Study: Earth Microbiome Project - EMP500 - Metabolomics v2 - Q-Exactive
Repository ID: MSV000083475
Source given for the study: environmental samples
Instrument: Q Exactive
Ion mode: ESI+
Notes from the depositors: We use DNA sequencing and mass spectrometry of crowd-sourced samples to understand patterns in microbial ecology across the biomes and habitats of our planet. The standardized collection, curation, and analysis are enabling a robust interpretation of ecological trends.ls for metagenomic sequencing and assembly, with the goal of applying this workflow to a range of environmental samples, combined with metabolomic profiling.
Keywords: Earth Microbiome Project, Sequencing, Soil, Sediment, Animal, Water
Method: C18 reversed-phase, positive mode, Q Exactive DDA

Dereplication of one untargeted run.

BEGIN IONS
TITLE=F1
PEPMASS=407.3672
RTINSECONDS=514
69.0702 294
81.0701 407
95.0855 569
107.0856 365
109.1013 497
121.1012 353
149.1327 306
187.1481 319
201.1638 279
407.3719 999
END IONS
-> No annotation.

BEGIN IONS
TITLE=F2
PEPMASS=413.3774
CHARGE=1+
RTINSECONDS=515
69.0702 565 C5H9+
81.0700 786 C6H9+
95.0855 722 C7H11+
107.0855 395 C8H11+
109.1012 521 C8H13+
133.1010 417
147.1168 407
159.1169 778
395.3680 815 C29H47+
413.3798 999 precursor
END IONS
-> Ion formula C29H49O+; adduct and structure open. Class: Steroids and steroid derivatives. Confidence 1.00.

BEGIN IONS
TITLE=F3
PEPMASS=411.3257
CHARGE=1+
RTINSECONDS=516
57.0704 170 C4H9+
69.0702 881 C5H9+
81.0701 110 C6H9+
83.0857 280 C6H11+
95.0856 115 C7H11+
109.1012 210 C8H13+
123.1168 82
125.1325 80 C9H17+
287.2007 88 C19H27O2+
411.3239 999 precursor
END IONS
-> Likely formula C28H42O2 ([M+H]+, ion C28H43O2+). Class: Steroids and steroid derivatives. Confidence 0.77.
Candidates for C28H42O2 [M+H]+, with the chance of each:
  cyathisterone, CC(C)C(C)C=CC(C)C1CCC2C3=CC(=O)C4CC(=O)CCC4(C)C3CCC21C (0.08)
  CC(C)C(C)C=CC(C)C1CCC2C3=CC=C4CC(O)CCC4(C)C3C(=O)CC21C (0.04)
  not listed (0.88)

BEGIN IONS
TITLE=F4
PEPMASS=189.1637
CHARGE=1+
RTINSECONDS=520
81.0701 97 C6H9+
95.0856 229 C7H11+
105.0700 188 C8H9+
107.0854 89 C8H11+
119.0856 396 C9H11+
133.1012 387
145.1010 53
147.1167 300
161.1329 119
189.1638 999 precursor
END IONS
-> Ion formula C14H21+; adduct and structure open. Confidence 1.00.

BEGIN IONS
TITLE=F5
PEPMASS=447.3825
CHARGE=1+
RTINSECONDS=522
57.0704 372 C4H9+
69.0703 425 C5H9+
71.0859 345 C5H11+
81.0701 413 C6H9+
83.0857 313 C6H11+
95.0855 422 C7H11+
165.0909 546 C10H13O2+
387.3626 381 C27H47O+
429.3734 999 C29H49O2+
447.3848 356 precursor
END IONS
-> Ion formula C29H51O3+; adduct and structure open. Confidence 1.00.

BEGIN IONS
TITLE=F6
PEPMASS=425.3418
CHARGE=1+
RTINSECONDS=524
69.0702 369 C5H9+
81.0701 527 C6H9+
95.0856 932 C7H11+
107.0856 624 C8H11+
109.1012 999 C8H13+
121.1012 587
123.1168 457
133.1012 352
135.1168 503
149.1325 466 C11H17+
END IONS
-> Ion formula C29H45O2+; adduct and structure open. Confidence 1.00.

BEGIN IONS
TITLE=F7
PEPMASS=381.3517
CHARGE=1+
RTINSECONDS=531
81.0701 396 C6H9+
95.0856 323 C7H11+
105.0700 177 C8H9+
109.1013 205 C8H13+
133.1011 306
145.1012 494
147.1167 284
159.1169 485
173.1325 174
381.3520 999 precursor
END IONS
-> Ion formula C28H45+; adduct and structure open. Class: Steroids and steroid derivatives. Confidence 0.97.

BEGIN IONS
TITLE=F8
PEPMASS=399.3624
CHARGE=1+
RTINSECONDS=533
81.0701 330 C6H9+
95.0856 357 C7H11+
109.1013 286 C8H13+
147.1168 305
159.1170 760
161.1326 418
173.1326 300
213.1638 269 C16H21+
381.3519 999 C28H45+
399.3626 788 precursor
END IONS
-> Ion formula C28H47O+; adduct and structure open. Class: Steroids and steroid derivatives. Confidence 1.00.
Candidates, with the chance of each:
  ergosta-5,7-dien-3betabeta-ol, CC(C)C(C)CCC(C)C1CCC2C3=CC=C4CC(O)CCC4(C)C3CCC21C as [M+H]+ (0.09)
  CC(C)C(C)CCC(C)C1CCC2C3C(O)C(O)C4CC(O)CCC4(C)C3CCC12C as [M+H-2H2O]+ (in silico) (0.03)
  not listed (0.88)

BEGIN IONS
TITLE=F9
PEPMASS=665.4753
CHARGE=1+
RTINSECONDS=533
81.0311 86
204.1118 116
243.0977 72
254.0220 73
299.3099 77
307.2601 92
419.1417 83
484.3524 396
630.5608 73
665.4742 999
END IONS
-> Not annotated.

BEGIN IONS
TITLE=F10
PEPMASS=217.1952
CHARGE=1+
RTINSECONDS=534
95.0856 341 C7H11+
105.0700 119 C8H9+
107.0856 192 C8H11+
109.1013 302 C8H13+
119.0857 125 C9H11+
121.1012 251
123.1168 118
147.1168 196
161.1326 319
217.1953 999 precursor
END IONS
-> Ion formula C16H25+; adduct and structure open. Confidence 1.00.

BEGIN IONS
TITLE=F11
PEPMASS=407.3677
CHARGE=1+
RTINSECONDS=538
81.0701 225 C6H9+
95.0856 439 C7H11+
107.0856 264 C8H11+
109.1013 425 C8H13+
121.1011 232
123.1168 213
135.1165 185
149.1325 185 C11H17+
243.2108 185 C18H27+
407.3680 999 precursor
END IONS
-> Ion formula C30H47+; adduct and structure open. Confidence 0.97.

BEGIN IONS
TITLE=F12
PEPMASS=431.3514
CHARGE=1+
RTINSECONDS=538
57.0704 92 C4H9+
69.0702 95 C5H9+
71.0858 116 C5H11+
81.0702 100 C6H9+
85.1013 78 C6H13+
95.0856 127 C7H11+
145.1011 74
177.0910 83 C11H13O2+
413.3404 374 C28H45O2+
431.3503 999 precursor
END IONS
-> Likely formula C28H46O3 ([M+H]+, ion C28H47O3+). Confidence 0.74.

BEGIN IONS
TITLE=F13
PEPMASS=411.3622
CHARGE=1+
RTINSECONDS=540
69.0702 366 C5H9+
81.0701 291 C6H9+
83.0857 999 C6H11+
95.0856 245 C7H11+
107.0856 235 C8H11+
109.1012 234 C8H13+
159.1169 292
253.1954 237 C19H25+
393.3521 435 C29H45+
411.3631 791 precursor
END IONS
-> Ion formula C29H47O+; adduct and structure open. Class: Steroids and steroid derivatives. Confidence 1.00.

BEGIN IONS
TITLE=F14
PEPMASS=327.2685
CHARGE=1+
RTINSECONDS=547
95.0855 392 C7H11+
107.0856 575 C8H11+
109.1013 842 C8H13+
119.0855 285 C9H11+
121.1011 844
123.1168 280
133.1012 423
175.1484 355 C13H19+
205.1586 399 C14H21O+
327.2683 999 precursor
END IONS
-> Ion formula C23H35O+; adduct and structure open. Confidence 0.99.

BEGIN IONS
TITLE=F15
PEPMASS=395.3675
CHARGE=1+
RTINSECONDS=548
69.0703 202 C5H9+
81.0701 429 C6H9+
95.0856 288 C7H11+
109.1012 193 C8H13+
133.1012 354
145.1012 507
147.1168 310
159.1169 490
173.1326 184
395.3674 999 precursor
END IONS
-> Ion formula C29H47+; adduct and structure open. Class: Steroids and steroid derivatives. Confidence 0.99.

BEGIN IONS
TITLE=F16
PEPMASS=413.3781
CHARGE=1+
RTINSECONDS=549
69.0703 301 C5H9+
81.0701 294 C6H9+
95.0856 415 C7H11+
109.1013 288 C8H13+
147.1169 360
159.1170 849
161.1327 445
173.1327 362
395.3676 999 C29H47+
413.3782 756 precursor
END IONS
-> Level 3: related to the [M+H-H2O]+ ion of 7alpha-Hydroxycholesterol, CC(C)CCCC(C)C1CCC2C3C(O)C=C4CC(O)CCC4(C)C3CCC12C, with +C2H4 (+28.0313 Da). Ion formula C29H49O+.

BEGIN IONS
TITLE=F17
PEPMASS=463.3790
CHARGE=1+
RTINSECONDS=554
57.0704 402 C4H9+
71.0859 334 C5H11+
83.0858 180 C6H11+
85.1014 234 C6H13+
127.0754 575 C7H11O2+
139.0755 999 C8H11O2+
177.0913 205 C11H13O2+
347.3312 214 C24H43O+
445.3677 399 C29H49O3+
463.3776 285 precursor
END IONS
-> Ion formula C29H51O4+; adduct and structure open. Confidence 0.98.

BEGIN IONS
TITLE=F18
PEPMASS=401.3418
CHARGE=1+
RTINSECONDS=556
71.0859 186 C5H11+
81.0700 393 C6H9+
85.1014 205 C6H13+
95.0856 270 C7H11+
121.1013 226
135.1169 714
163.1483 265 C12H19+
177.1636 170 C13H21+
275.2737 704 C20H35+
401.3415 999 precursor
END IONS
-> Ion formula C27H45O2+; adduct and structure open. Confidence 1.00.

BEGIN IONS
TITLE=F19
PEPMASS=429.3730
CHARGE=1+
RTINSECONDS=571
57.0704 111 C4H9+
71.0859 144 C5H11+
81.0703 85 C6H9+
95.0855 106 C7H11+
163.1118 240 C11H15O+
165.0912 999 C10H13O2+
177.0912 139 C11H13O2+
191.1064 97 C12H15O2+
205.1220 89 C13H17O2+
429.3739 316 precursor
END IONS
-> Ion formula C29H49O2+; adduct and structure open. Class: Prenol lipids. Confidence 0.99.

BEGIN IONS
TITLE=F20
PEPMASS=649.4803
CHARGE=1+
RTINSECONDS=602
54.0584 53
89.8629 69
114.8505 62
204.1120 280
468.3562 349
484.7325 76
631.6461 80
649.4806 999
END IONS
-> No confident match or formula.

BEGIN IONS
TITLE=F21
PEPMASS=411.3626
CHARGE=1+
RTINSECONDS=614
69.0702 74 C5H9+
81.0701 198 C6H9+
95.0854 133 C7H11+
97.0648 58 C6H9O+
109.1014 78 C8H13+
135.1170 79
161.0959 66 C11H13O+
163.1481 82 C12H19+
275.2739 66 C20H35+
411.3627 999 precursor
END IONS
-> Ion formula C29H47O+; adduct and structure open. Class: Steroids and steroid derivatives. Confidence 0.99.

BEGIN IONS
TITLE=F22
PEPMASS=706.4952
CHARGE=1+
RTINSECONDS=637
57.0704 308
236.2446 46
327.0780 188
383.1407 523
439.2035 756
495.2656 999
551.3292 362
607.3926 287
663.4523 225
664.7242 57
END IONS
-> Unassigned.

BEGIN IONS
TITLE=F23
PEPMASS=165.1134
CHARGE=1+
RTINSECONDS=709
59.0609 57 C2H7N2+
66.0342 62 C4H4N+
83.0606 325 C4H7N2+
107.0604 992 C6H7N2+
124.0870 465 C6H10N3+
148.0869 999 C8H10N3+
165.1136 595 precursor
END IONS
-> Ion formula C8H13N4+; adduct and structure open. Confidence 1.00.

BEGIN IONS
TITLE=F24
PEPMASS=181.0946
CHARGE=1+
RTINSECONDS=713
74.0967 45 C4H12N+
80.0241 21
96.0784 150 C4H11NNa+
108.0056 161 C3H3NNaO2+
116.9720 145
121.0735 21 C5H10N2Na+
140.0685 173 C5H11NNaO2+
159.0245 28
165.1996 22
181.0949 999 precursor
END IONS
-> Likely formula C7H14N2O2 ([M+Na]+, ion C7H14N2NaO2+). Confidence 0.94.
Candidates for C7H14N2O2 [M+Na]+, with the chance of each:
  N-(diethylcarbamoyl)acetamide, CCN(CC)C(=O)NC(C)=O (0.14)
  not listed (0.86)
